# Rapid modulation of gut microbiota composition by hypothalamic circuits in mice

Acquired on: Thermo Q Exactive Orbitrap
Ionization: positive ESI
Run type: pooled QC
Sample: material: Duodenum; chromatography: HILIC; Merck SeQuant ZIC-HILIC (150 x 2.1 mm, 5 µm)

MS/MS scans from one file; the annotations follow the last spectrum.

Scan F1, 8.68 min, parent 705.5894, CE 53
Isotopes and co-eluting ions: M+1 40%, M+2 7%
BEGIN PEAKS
56.0499 / 11 C3H6N+
58.0654 / 6 C3H8N+
60.0811 / 21 C3H10N+
70.0653 / 2
71.0731 / 52
86.0965 / 100 C5H12N+
92.0046 / 2
98.9843 / 88 H4O4P+
104.1071 / 9 C5H14NO+
124.9999 / 66 C2H6O4P+
184.0735 / 82 C5H15NO4P+
705.5903 / 63 C39H82N2O6P+ (precursor)
END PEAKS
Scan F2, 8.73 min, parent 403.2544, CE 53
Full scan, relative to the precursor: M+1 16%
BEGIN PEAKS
55.0545 / 3
56.0499 / 17 C3H6N+
57.0576 / 3
58.0655 / 4
69.0700 / 15 C5H9+
70.0652 / 9 C4H8N+
72.0809 / 13 C4H10N+
74.0601 / 29 C3H8NO+
82.0651 / 2
84.0445 / 3
86.0965 / 100 C5H12N+
92.0030 / 2
100.0759 / 3
101.0710 / 7 C4H9N2O+
131.0819 / 2
143.1180 / 5 C7H15N2O+
145.0974 / 17 C6H13N2O2+
157.1338 / 2
173.0917 / 6 C7H13N2O3+
219.0798 / 2
231.1704 / 12 C11H23N2O3+
233.1494 / 4 C10H21N2O4+
254.1497 / 3
272.1608 / 6 C12H22N3O4+
284.1972 / 3
286.1762 / 18 C13H24N3O4+
385.2455 / 7 C18H33N4O5+ (loss of H2O)
403.2556 / 29 C18H35N4O6+ (precursor)
END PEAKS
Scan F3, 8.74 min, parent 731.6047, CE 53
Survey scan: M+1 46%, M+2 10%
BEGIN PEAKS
56.0499 / 12 C3H6N+
58.0654 / 6 C3H8N+
60.0811 / 21 C3H10N+
70.0652 / 3
71.0731 / 55
86.0965 / 100 C5H12N+
92.0030 / 5
98.9843 / 91 H4O4P+
104.1070 / 9 C5H14NO+
125.0000 / 71 C2H6O4P+
184.0735 / 86 C5H15NO4P+
731.6063 / 62 C41H84N2O6P+ (precursor)
END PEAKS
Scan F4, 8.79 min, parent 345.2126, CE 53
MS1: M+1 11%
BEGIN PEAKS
55.0546 / 35 C4H7+
69.0700 / 12 C5H9+
70.0289 / 21 C3H4NO+
72.0809 / 100 C4H10N+
80.0133 / 7 C4H2NO+
82.0652 / 19 C5H8N+
84.0447 / 6 C4H6NO+
85.0397 / 11 C3H5N2O+
86.0966 / 72 C5H12N+
87.0555 / 22 C3H7N2O+
92.0040 / 7
96.0808 / 13 C6H10N+
98.0240 / 24 C4H4NO2+
99.0916 / 6 C5H11N2+
110.0238 / 11 C5H4NO2+
113.1073 / 9 C6H13N2+
127.0867 / 21 C6H11N2O+
132.1022 / 6 C6H14NO2+
138.0910 / 7 C8H12NO+
141.1023 / 35 C7H13N2O+
155.1183 / 20 C8H15N2O+
169.0972 / 5 C8H13N2O2+
183.1145 / 5
186.1240 / 31 C8H16N3O2+
200.1393 / 29 C9H18N3O2+
214.1189 / 63 C9H16N3O3+
228.1341 / 52 C10H18N3O3+
345.2126 / 21 C15H29N4O5+ (precursor)
END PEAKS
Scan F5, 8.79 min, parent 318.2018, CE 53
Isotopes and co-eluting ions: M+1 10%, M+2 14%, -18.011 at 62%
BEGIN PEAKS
55.0546 / 29 C4H7+
56.0498 / 4
60.0447 / 42 C2H6NO+
70.0653 / 7 C4H8N+
72.0809 / 100 C4H10N+
86.0965 / 33 C5H12N+
87.0555 / 15 C3H7N2O+
92.0037 / 8
96.0808 / 4
103.0025 / 3
114.0915 / 17 C6H12NO+
132.1015 / 4
159.1129 / 47 C7H15N2O2+
173.1287 / 14 C8H17N2O2+
187.1078 / 63 C8H15N2O3+
201.1239 / 9 C9H17N2O3+
232.1007 / 3
318.2030 / 6 C14H28N3O5+ (precursor)
END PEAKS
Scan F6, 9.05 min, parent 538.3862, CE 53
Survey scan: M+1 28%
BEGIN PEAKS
56.0498 / 14 C3H6N+
57.0701 / 6 C4H9+
58.0654 / 10 C3H8N+
60.0811 / 40 C3H10N+
70.0651 / 4 C4H8N+
71.0731 / 52
86.0965 / 80 C5H12N+
92.0029 / 4
98.9843 / 56 H4O4P+
104.1071 / 71 C5H14NO+
109.9702 / 3
125.0000 / 38 C2H6O4P+
126.1283 / 4 C8H16N+
184.0736 / 53 C5H15NO4P+
538.3843 / 100 C27H57NO7P+ (precursor)
END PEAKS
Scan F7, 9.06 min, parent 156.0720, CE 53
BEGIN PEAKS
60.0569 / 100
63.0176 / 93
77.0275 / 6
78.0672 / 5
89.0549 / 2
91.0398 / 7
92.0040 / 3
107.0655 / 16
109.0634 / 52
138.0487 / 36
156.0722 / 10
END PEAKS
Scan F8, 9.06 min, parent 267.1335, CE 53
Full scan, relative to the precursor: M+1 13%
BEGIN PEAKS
56.0498 / 34 C3H6N+
57.0339 / 7 C3H5O+
58.0655 / 3 C3H8N+
74.0601 / 97 C3H8NO+
75.0439 / 7
84.0449 / 4 C4H6NO+
91.0544 / 11 C7H7+
92.0012 / 7
93.0702 / 7
95.0490 / 5
95.9495 / 3
103.0543 / 36
107.0817 / 4
120.0809 / 100 C8H10N+
166.0862 / 30 C9H12NO2+
221.1293 / 5 C12H17N2O2+ (loss of CH2O2)
249.1237 / 13 C13H17N2O3+ (loss of H2O)
267.1344 / 39 C13H19N2O4+ (precursor)
END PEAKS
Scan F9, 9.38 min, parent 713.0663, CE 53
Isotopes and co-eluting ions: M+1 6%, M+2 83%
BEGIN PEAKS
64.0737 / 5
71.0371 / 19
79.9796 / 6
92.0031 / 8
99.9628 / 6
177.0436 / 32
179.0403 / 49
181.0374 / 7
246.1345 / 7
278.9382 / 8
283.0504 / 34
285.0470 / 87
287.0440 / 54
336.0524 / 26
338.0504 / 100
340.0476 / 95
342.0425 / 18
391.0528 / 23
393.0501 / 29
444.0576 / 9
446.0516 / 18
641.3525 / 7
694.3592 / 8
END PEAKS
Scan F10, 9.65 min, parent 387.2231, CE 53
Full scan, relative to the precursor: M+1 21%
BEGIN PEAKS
56.0499 / 7 C3H6N+
60.0447 / 3
70.0653 / 100 C4H8N+
74.0601 / 24 C3H8NO+
86.0602 / 2
86.0965 / 57 C5H12N+
116.0707 / 32 C5H10NO2+
131.0816 / 7 C5H11N2O2+
159.0770 / 4 C6H11N2O3+
173.1291 / 3
187.1084 / 9 C8H15N2O3+
217.1184 / 12 C9H17N2O4+
229.1549 / 4 C11H21N2O3+
272.1606 / 28 C12H22N3O4+
387.2249 / 23 C17H31N4O6+ (precursor)
END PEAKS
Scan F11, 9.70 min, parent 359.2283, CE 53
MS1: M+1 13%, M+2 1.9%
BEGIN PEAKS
55.0546 / 12 C4H7+
56.0499 / 15 C3H6N+
57.0577 / 5
69.0700 / 17 C5H9+
70.0655 / 6 C4H8N+
72.0809 / 56 C4H10N+
83.0604 / 21 C4H7N2+
84.0445 / 50 C4H6NO+
86.0965 / 100 C5H12N+
92.0019 / 2
101.0714 / 6 C4H9N2O+
118.0867 / 5 C5H12NO2+
130.0500 / 10 C5H8NO3+
131.1189 / 5 C6H15N2O+
138.0914 / 2
147.0762 / 14 C5H11N2O3+
166.0871 / 5 C9H12NO2+
182.1295 / 5 C9H16N3O+
183.1128 / 9 C9H15N2O2+
225.1238 / 3
228.1342 / 17 C10H18N3O3+
242.1499 / 45 C11H20N3O3+
246.1452 / 4 C10H20N3O4+
260.1609 / 3
342.2033 / 2
359.2292 / 53 C16H31N4O5+ (precursor)
END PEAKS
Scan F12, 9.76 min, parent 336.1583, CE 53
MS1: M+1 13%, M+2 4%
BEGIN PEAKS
56.0499 / 6 C3H6N+
57.0575 / 2
58.9952 / 6 C2H3S+
61.0110 / 5 C2H5S+
69.0701 / 22 C5H9+
70.0653 / 7 C4H8N+
74.0602 / 5 C3H8NO+
76.0215 / 5 C2H6NS+
86.0965 / 100 C5H12N+
92.0040 / 9
120.0655 / 11 C4H10NO3+
131.9031 / 3
150.0809 / 3
199.9152 / 3
217.1008 / 40 C9H17N2O2S+
223.0753 / 9 C7H15N2O4S+
284.1605 / 5 C13H22N3O4+ (loss of H4OS)
318.1483 / 11 C13H24N3O4S+ (loss of H2O)
336.1588 / 16 C13H26N3O5S+ (precursor)
END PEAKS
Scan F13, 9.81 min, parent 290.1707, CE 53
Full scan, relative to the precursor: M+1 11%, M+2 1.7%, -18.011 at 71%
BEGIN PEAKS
56.0498 / 19 C3H6N+
57.0337 / 4 C3H5O+
58.0655 / 9 C3H8N+
60.0447 / 75 C2H6NO+
69.0701 / 11 C5H9+
70.0651 / 6 C4H8N+
74.0602 / 53 C3H8NO+
84.0444 / 6 C4H6NO+
84.0807 / 5 C5H10N+
86.0601 / 6 C4H8NO+
86.0965 / 100 C5H12N+
87.0554 / 16 C3H7N2O+
92.0029 / 10
113.0708 / 6 C5H9N2O+
128.1074 / 7 C7H14NO+
131.0816 / 40 C5H11N2O2+
132.1020 / 29 C6H14NO2+
143.1183 / 7 C7H15N2O+
152.8140 / 4
159.0765 / 59 C6H11N2O3+
173.1288 / 27 C8H17N2O2+
177.0882 / 6 C6H13N2O4+
189.1240 / 11 C8H17N2O3+
201.1241 / 31 C9H17N2O3+ (loss of C3H7NO2)
203.1401 / 6 C9H19N2O3+ (loss of C3H5NO2)
272.1616 / 6 C12H22N3O4+ (loss of H2O)
290.1716 / 27 C12H24N3O5+ (precursor)
END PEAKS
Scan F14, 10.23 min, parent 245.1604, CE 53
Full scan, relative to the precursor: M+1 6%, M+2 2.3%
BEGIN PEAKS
55.0295 / 4 C2H3N2+
60.0446 / 3 C2H6NO+
64.0593 / 2
70.0653 / 51 C4H8N+
71.0493 / 6 C4H7O+
71.0604 / 24 C3H7N2+
72.0808 / 6 C4H10N+
74.0236 / 4 C2H4NO2+
88.0870 / 8 C3H10N3+
114.0917 / 4 C6H12NO+
115.0868 / 8 C5H11N2O+
116.0708 / 10 C5H10NO2+
158.0817 / 15 C7H12NO3+ (loss of C3H9N3)
158.1290 / 5 C7H16N3O+ (loss of C3H5NO2)
193.1754 / 2
203.1499 / 4 C8H19N4O2+ (loss of C2H2O)
245.1610 / 100 C10H21N4O3+ (precursor)
END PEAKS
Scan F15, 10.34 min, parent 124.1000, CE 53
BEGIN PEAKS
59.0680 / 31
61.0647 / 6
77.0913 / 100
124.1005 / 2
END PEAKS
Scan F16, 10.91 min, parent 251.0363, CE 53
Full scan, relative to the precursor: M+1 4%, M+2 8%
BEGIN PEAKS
108.0115 / 12 C2H6NO2S+
126.0221 / 100 C2H8NO3S+
END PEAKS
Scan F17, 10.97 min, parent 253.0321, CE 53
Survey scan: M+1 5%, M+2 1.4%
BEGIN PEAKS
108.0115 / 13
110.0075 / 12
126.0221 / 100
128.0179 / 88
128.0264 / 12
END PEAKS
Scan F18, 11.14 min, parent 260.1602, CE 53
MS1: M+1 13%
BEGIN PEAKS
56.0499 / 8
67.0544 / 3
84.0809 / 100 C5H10N+
86.0601 / 8 C4H8NO+
114.0549 / 3
126.0915 / 2 C7H12NO+
129.1024 / 14 C6H13N2O+
130.0864 / 18 C6H12NO2+
147.1129 / 16 C6H15N2O2+
260.1606 / 49 C11H22N3O4+ (precursor)
END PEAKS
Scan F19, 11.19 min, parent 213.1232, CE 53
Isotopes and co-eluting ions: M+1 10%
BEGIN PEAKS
70.0653 / 100 C4H8N+
116.0706 / 10 C5H10NO2+ (loss of C5H7NO)
213.1236 / 20 C10H17N2O3+ (precursor)
END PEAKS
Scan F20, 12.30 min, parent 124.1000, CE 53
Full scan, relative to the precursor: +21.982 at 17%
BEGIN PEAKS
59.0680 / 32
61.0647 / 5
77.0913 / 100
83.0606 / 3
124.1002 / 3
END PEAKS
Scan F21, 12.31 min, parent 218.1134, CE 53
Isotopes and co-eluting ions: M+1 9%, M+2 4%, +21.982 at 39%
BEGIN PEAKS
56.0498 / 27 C3H6N+
83.0605 / 44 C4H7N2+
84.0445 / 100 C4H6NO+
90.0550 / 29 C3H8NO2+
101.0711 / 6 C4H9N2O+
115.0544 / 8
117.0574 / 4
154.0975 / 4
155.0817 / 9 C7H11N2O2+ (loss of CH5NO2)
160.0757 / 33
200.1031 / 48 C8H14N3O3+ (loss of H2O)
201.0869 / 33 C8H13N2O4+ (loss of NH3)
218.1142 / 5 C8H16N3O4+ (precursor)
END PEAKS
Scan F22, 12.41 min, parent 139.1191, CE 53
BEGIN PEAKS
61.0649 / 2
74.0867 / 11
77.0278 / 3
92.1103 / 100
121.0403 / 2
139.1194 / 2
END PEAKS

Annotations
F1 (705.5894): SM 34:0;O2, C39H81N2O6P, [M+H]+; sphingomyelin by its class-specific fragments. Only the total of carbons and double bonds is known.
F2 (403.2544): Ion C18H35N4O6+, likely [M+H]+ of C18H34N4O6; structure open.
Structure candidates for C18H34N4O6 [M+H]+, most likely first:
- CCC(C)C(NC(=O)C(C)NC(=O)C(N)C(C)O)C(=O)NC(C(=O)O)C(C)C (in silico), p=0.15
- not listed, p=0.85
F3 (731.6047): Level 3: SM 36:1;O2 | C41H83N2O6P | [M+H]+. Sum composition; the individual chains are not resolved.
F4 (345.2126): Ion C15H29N4O5+, likely [M+H]+ of C15H28N4O5; structure open.
Structure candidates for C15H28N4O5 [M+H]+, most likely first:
- Asn-Val-Ile, CCC(C)C(NC(=O)C(NC(=O)C(N)CC(N)=O)C(C)C)C(=O)O, p=0.11
- Asn-Val-Leu, CC(C)CC(NC(=O)C(NC(=O)C(N)CC(N)=O)C(C)C)C(=O)O, p=0.05
- not listed, p=0.84
F5 (318.2018): Ion C14H28N3O5+, likely [M+H]+ of C14H27N3O5; structure open. Likely class: Carboxylic acids and derivatives.
Structure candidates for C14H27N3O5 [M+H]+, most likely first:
- Ser-Val-Leu, CC(C)CC(NC(=O)C(NC(=O)C(N)CO)C(C)C)C(=O)O, p=0.12
- Ser-Leu-Val, CC(C)CC(NC(=O)C(N)CO)C(=O)NC(C(=O)O)C(C)C, p=0.06
- Ser-Val-Ile, CCC(C)C(NC(=O)C(NC(=O)C(N)CO)C(C)C)C(=O)O, p=0.04
- not listed, p=0.78
F6 (538.3862): LPC 19:0, C27H56NO7P, [M+H]+; lysophosphatidylcholine by its class-specific fragments.
F7 (156.0720): Unknown.
F8 (267.1335): Tentative: H-Thr-Phe-OH (C13H18N2O4, [M+H]+), CC(O)C(N)C(=O)NC(Cc1ccccc1)C(=O)O, or a close isomer. Compound class: Carboxylic acids and derivatives.
F9 (713.0663): Not annotated.
F10 (387.2231): Ion C17H31N4O6+, likely [M+H]+ of C17H30N4O6; structure open. Likely class: Polypeptides.
F11 (359.2283): Ion C16H31N4O5+, likely [M+H]+ of C16H30N4O5; structure open. Likely class: Carboxylic acids and derivatives.
Structure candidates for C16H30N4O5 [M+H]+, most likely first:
- Ile-Gln-Val, CCC(C)C(N)C(=O)NC(CCC(N)=O)C(=O)NC(C(=O)O)C(C)C, p=0.49
- not listed, p=0.51
F12 (336.1583): Ion C13H26N3O5S+, likely [M+H]+ of C13H25N3O5S; structure open.
Structure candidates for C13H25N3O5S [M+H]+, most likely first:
- Ile-Cys-Thr, CCC(C)C(N)C(=O)NC(CS)C(=O)NC(C(=O)O)C(C)O, p=0.45
- not listed, p=0.55
F13 (290.1707): Ion C12H24N3O5+, likely [M+H]+ of C12H23N3O5; structure open. Likely class: Carboxylic acids and derivatives.
Structure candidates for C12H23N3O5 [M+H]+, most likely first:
- Gly-Thr-Leu, CC(C)CC(NC(=O)C(NC(=O)CN)C(C)O)C(=O)O, p=0.14
- Gly-Thr-Ile, CCC(C)C(NC(=O)C(NC(=O)CN)C(C)O)C(=O)O, p=0.03
- not listed, p=0.83
F14 (245.1604): Ion C10H21N4O3+, likely [M+H]+ of C10H20N4O3; structure open. Likely class: Carboxylic acids and derivatives.
Structure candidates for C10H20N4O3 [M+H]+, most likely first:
- CN=C(NC)NCCCC(NC(C)=O)C(=O)O (in silico), p=0.22
- not listed, p=0.78
F15 (124.1000): No confident match or formula.
F16 (251.0363): Composition C4H15N2O6S2+; not identified further.
F17 (253.0321): Not annotated.
F18 (260.1602): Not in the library, but it fragments like Alpha-Aspartyl-lysine (NCCCCC(NC(=O)C(N)CC(=O)O)C(=O)O) offset by -1.9793 = +CH2 -O. That gives C11H21N3O4 ([M+H]+). The formula is firmer than the structure.
F19 (213.1232): Ion C10H17N2O3+, likely [M+H]+ of C10H16N2O3; structure open.
Structure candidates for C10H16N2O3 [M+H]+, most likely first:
- Pro-Pro, O=C(O)C1CCCN1C(=O)C1CCCN1, p=0.58
- not listed, p=0.42
F20 (124.1000): No annotation.
F21 (218.1134): Ion C8H16N3O4+, likely [M+H]+ of C8H15N3O4; structure open.
Structure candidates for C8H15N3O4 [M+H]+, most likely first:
- H-Gln-Ala-OH, CC(NC(=O)C(N)CCC(N)=O)C(=O)O, p=0.43
- not listed, p=0.57
F22 (139.1191): Not annotated.
